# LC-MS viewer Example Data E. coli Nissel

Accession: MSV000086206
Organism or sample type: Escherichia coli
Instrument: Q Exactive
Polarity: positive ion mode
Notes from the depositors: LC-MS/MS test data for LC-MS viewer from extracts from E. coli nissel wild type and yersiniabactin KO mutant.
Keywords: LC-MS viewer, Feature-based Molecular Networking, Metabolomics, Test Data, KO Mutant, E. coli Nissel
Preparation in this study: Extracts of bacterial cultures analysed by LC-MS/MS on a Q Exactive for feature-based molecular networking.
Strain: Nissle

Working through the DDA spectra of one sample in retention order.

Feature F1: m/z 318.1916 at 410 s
95.0492|26 [C6H7O+] 95.0855|41 [C7H11+] 97.0648|100 [C6H9O+] 99.0440|56 [C5H7O2+] 101.0598|83 [C5H9O2+]
109.0646|36 [C7H9O+] 109.1012|30 [C8H13+] 113.0597|60 [C6H9O2+] 115.0754|23 [C6H11O2+] 123.0804|43 [C8H11O+ (C7H17NO5 lost)]
137.0963|30 [C9H13O+ (C6H15NO5 lost)] 155.1065|20 [C9H15O2+ (C6H13NO4 lost)] 157.0861|24 [C8H13O3+ (C7H15NO3 lost)] 169.0859|40 [C9H13O3+ (C6H15NO3 lost)]
Result: Ion C15H28NO6+, likely [M+NH4]+ of C15H24O6; structure open.

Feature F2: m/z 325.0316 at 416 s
123.0414|4 123.0802|3 176.0161|7 [C9H6NOS+ (C4H7NO3S lost)] 178.0319|10 [C9H8NOS+ (C4H5NO3S lost)] 190.0320|12 [C10H8NOS+ (C3H5NO3S lost)]
219.9888|5 [C10H6NOS2+ (C3H7NO3 lost)] 222.0220|100 [C10H8NO3S+ (C3H5NOS lost)] 237.1105|6 261.0155|13 [C12H9N2OS2+ (CH2O2 + H2O lost)] 267.1203|4
279.0255|15 [C12H11N2O2S2+ (CH2O2 lost)] 307.0207|26 [C13H11N2O3S2+ (H2O lost)] 307.0552|3 325.0319|24 [C13H13N2O4S2+ (precursor)]
Result: Ion C13H13N2O4S2+, likely [M+H]+ of C13H12N2O4S2; structure open.
Ranked candidates for C13H12N2O4S2 [M+H]+: O=C(NC(CS)C(=O)O)c1csc(-c2ccccc2O)n1 (in silico), p=0.18 | not listed, p=0.82

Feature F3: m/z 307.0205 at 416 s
120.0444|4 [C7H6NO+ (C6H5NO2S2 lost)] 141.9780|4 178.0319|3 187.9834|100 [C6H6NO2S2+ (C7H5NO lost)] 203.0272|13 [C10H7N2OS+ (C3H4O2S lost)]
219.9886|30 [C10H6NOS2+ (C3H5NO2 lost)] 229.0432|2 243.0223|3 261.0150|19 [C12H9N2OS2+ (CH2O2 lost)] 307.0205|65 [C13H11N2O3S2+ (precursor)]
Result: The ion is C13H11N2O3S2+. Class: Carboxylic acids and derivatives.

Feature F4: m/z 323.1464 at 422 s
91.8671|3 123.0413|12 [C5H8NaO2+] 123.0806|3 [C8H11O+] 137.0576|5 [C6H10NaO2+ (C9H14O4 lost)] 177.0889|4 [C9H14NaO2+ (C6H10O4 lost)]
193.0839|8 [C9H14NaO3+ (C6H10O3 lost)] 209.0790|10 [C9H14NaO4+ (C6H10O2 lost)] 221.9844|3 223.0950|4 [C10H16NaO4+ (C5H8O2 lost)] 235.1307|13 [C12H20NaO3+ (C3H4O3 lost)]
237.1090|5 [C11H18NaO4+ (C4H6O2 lost)] 255.7367|2 265.1046|25 [C12H18NaO5+ (C3H6O lost)] 323.1466|100 [C15H24NaO6+ (precursor)]
Result: Ion C15H24NaO6+, likely [M+Na]+ of C15H24O6; structure open.
Ranked candidates for C15H24O6 [M+Na]+: C=CCOC1C(C2COC(C)(C)O2)OC2OC(C)(C)OC21, p=0.06 | C=CCC1(O)C(C2COC(C)(C)O2)OC2OC(C)(C)OC21, p=0.06 | C=CC1(O)C2OC(C)(C)OC2OC1(C)C1COC(C)(C)O1, p=0.03 | not listed, p=0.85

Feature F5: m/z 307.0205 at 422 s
86.9899|5 [C3H3OS+] 105.0005|3 [C3H5O2S+] 120.0444|2 141.9779|5 [C5H4NS2+ (C8H7NO3 lost)] 187.9834|44 [C6H6NO2S2+ (C7H5NO lost)]
203.0272|31 [C10H7N2OS+ (C3H4O2S lost)] 219.9885|67 [C10H6NOS2+ (C3H5NO2 lost)] 229.0429|6 [C12H9N2OS+ (CH2O2S lost)] 261.0150|45 [C12H9N2OS2+ (CH2O2 lost)] 263.0306|3
307.0204|100 [C13H11N2O3S2+ (precursor)]
Result: The ion is C13H11N2O3S2+.

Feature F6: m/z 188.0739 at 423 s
83.0858|9 [C6H11+ (C2H3NO2S lost)] 93.0701|6 [C7H9+ (CH5NO2S lost)] 101.0053|21 [C4H5OS+ (C4H9NO lost)] 111.0804|39 [C7H11O+ (CH3NOS lost)] 114.9984|3
119.0162|31 [C4H7O2S+ (C4H7N lost)] 124.0149|9 125.0961|36 [C8H13O+ (HNOS lost)] 127.0457|3 142.0685|63 [C7H12NS+ (CH2O2 lost)]
147.0314|5 153.0913|21 171.1013|6 188.0740|100 [C8H14NO2S+ (precursor)]
Result: Ion C8H14NO2S+, likely [M+H]+ of C8H13NO2S; structure open.
Ranked candidates for C8H13NO2S [M+H]+: 4-methyl-2-propan-2-yl-5H-1,3-thiazole-4-carboxylic acid, CC(C)C1=NC(C)(C(=O)O)CS1, p=0.11 | not listed, p=0.89

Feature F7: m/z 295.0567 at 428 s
114.0372|6 [C5H8NS+ (C8H7NO2S lost)] 142.0321|16 [C6H8NOS+ (C7H7NOS lost)] 154.0321|2 161.0710|3 173.0710|9 [C10H9N2O+ (C3H6OS2 lost)]
176.0199|5 [C6H10NOS2+ (C7H5NO lost)] 178.0323|2 180.0477|2 190.0320|100 [C10H8NOS+ (C3H7NOS lost)] 207.0586|2
224.0198|4 [C10H10NOS2+ (C3H5NO lost)] 249.0691|3 261.0692|4 [C13H13N2O2S+ (H2S lost)] 295.0570|68 [C13H15N2O2S2+ (precursor)]
Result: Ion C13H15N2O2S2+, likely [M+H]+ of C13H14N2O2S2; structure open.
Ranked candidates for C13H14N2O2S2 [M+H]+: O=CC1CSC(C2CSC(c3ccccc3O)=N2)N1 (in silico), p=0.20 | not listed, p=0.80

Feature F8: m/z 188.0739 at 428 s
100.0218|2 101.0056|25 [C4H5OS+ (C4H9NO lost)] 119.0161|33 [C4H7O2S+ (C4H7N lost)] 142.0685|76 [C7H12NS+ (CH2O2 lost)] 188.0739|100 [C8H14NO2S+ (precursor)]
Result: The ion is C8H14NO2S+.
Ranked candidates for C8H13NO2S [M+H]+: 4-methyl-2-propan-2-yl-5H-1,3-thiazole-4-carboxylic acid, CC(C)C1=NC(C)(C(=O)O)CS1, p=0.14 | CCCC1=NC(C)(C(=O)O)CS1 (in silico), p=0.06 | not listed, p=0.80

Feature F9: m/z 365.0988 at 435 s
182.0636|5 [C9H12NOS+ (C8H9NO2S lost)] 183.0668|5 190.0321|12 [C10H8NOS+ (C7H13NO2S lost)] 191.0352|14 200.0738|48 [C9H14NO2S+ (C8H7NOS lost)]
201.0771|49 [C10H17S2+ (C7H4N2O3 lost)] 212.0739|77 [C10H14NO2S+ (C7H7NOS lost)] 213.0771|100 [C11H17S2+ (C6H4N2O3 lost)] 246.0617|12 [C10H16NO2S2+ (C7H5NO lost)] 247.0646|19
Result: The ion is C17H21N2O3S2+. Another ion of the same compound would help confirm this.

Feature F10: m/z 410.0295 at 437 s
112.0217|3 141.9780|7 [C4NO5+] 143.9940|3 162.0040|2 203.0272|10 [C10H7N2OS+]
219.9886|4 261.0151|100 302.0416|3 307.0205|9 [C12H7N2O8+ (C3H5NOS lost)] 346.0200|3
364.0240|10 [C14H10N3O7S+ (CH2O2 lost)] 392.0194|11 [C15H10N3O8S+ (H2O lost)] 410.0297|53 [C15H12N3O9S+ (precursor)]
Result: Ion C15H12N3O9S+; neutral C15H11N3O9S, RDBE 12; structure open.

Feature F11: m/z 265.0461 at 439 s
86.0060|10 [C3H4NS+ (C9H9NOS lost)] 99.0138|8 100.0215|46 [C4H6NS+ (C8H7NOS lost)] 112.0215|14 [C5H6NS+ (C7H7NOS lost)] 120.0442|5 [C7H6NO+ (C5H7NS2 lost)]
128.9827|3 [C5H5S2+ (C7H8N2O lost)] 137.0056|23 [C7H5OS+ (C5H8N2S lost)] 146.0092|17 [C5H8NS2+ (C7H5NO lost)] 163.0211|4 [C9H7OS+ (C3H6N2S lost)] 180.0477|55 [C9H10NOS+ (C3H3NS lost)]
190.0322|9 [C10H8NOS+ (C2H5NS lost)] 205.0424|3 [C10H9N2OS+ (C2H4S lost)] 222.0039|4 [C10H8NOS2+ (C2H5N lost)] 265.0464|100 [C12H13N2OS2+ (precursor)]
Result: Ion C12H13N2OS2+, likely [M+H]+ of C12H12N2OS2; structure open. Class: Phenols.
Ranked candidates for C12H12N2OS2 [M+H]+: Oc1ccccc1C1=NC(C2N=CCS2)CS1 (in silico), p=0.15 | not listed, p=0.85

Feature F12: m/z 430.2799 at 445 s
84.0445|2 96.0444|5 [C5H6NO+] 98.0601|5 [C5H8NO+] 126.0549|14 [C6H8NO2+] 138.0549|100 [C7H8NO2+]
144.0655|13 [C6H10NO3+] 168.0655|22 [C8H10NO3+] 186.0761|13 [C8H12NO4+] 204.0867|4
Result: The ion is C22H40NO7+. Class: Organooxygen compounds.
Ranked candidates for C22H41NO8 [M+H-H2O]+: CCCCCCCCCCCC(O)CC(=O)OC1C(O)C(CO)OC(O)C1NC(C)=O, p=0.09 | not listed, p=0.91
